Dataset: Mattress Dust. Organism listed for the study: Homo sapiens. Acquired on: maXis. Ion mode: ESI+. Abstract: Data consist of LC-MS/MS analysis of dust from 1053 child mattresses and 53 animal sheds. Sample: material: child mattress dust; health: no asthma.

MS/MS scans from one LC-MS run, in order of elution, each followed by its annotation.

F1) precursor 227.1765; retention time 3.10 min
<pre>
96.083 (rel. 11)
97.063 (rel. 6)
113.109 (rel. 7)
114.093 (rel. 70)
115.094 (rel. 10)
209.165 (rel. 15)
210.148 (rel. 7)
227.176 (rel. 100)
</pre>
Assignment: Assigned ions: 210.148 C12H20NO2+, 209.165 C12H21N2O+, 114.093 C6H12NO+, 113.109 C6H13N2+. The ion is C12H23N2O2+. Confidence 0.91.

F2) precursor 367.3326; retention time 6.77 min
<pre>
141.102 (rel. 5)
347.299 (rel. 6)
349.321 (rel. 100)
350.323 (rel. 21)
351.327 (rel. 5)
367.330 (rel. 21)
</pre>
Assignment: Peaks explained: 349.321 C22H41N2O+, 141.102 C7H13N2O+. Likely formula C22H42N2O2 ([M+H]+, ion C22H43N2O2+). Confidence 0.92.
Structure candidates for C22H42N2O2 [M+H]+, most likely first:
- 0.14 12-hydroxy-N-pyrrolidin-1-yloctadec-9-enamide, CCCCCCC(O)CC=CCCCCCCCC(=O)NN1CCCC1
- 0.05 CCCCCCC(O)CC=CCCCCCCCC1=NCCN1CCO (in silico)
- 0.03 CCCCCCC(O)CC=CCCCCCCCC(=O)N1CCNCC1 (in silico)
- 0.78 something else

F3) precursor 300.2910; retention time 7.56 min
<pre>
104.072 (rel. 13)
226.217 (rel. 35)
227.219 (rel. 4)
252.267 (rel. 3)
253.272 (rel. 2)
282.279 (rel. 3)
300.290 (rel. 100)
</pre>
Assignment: The ion is C18H38NO2+. Confidence 0.94.

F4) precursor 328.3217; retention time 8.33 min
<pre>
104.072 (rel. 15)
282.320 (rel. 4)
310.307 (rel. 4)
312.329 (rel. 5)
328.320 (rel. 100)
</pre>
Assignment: The ion is C20H42NO2+. Confidence 0.97.
Structure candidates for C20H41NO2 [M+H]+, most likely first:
- 0.24 2-aminoicosanoic acid, CCCCCCCCCCCCCCCCCCC(N)C(=O)O
- 0.04 carboxymethyl-hexadecyl-dimethylazanium, CCCCCCCCCCCCCCCC[N+](C)(C)CC(=O)[O-]
- 0.72 something else
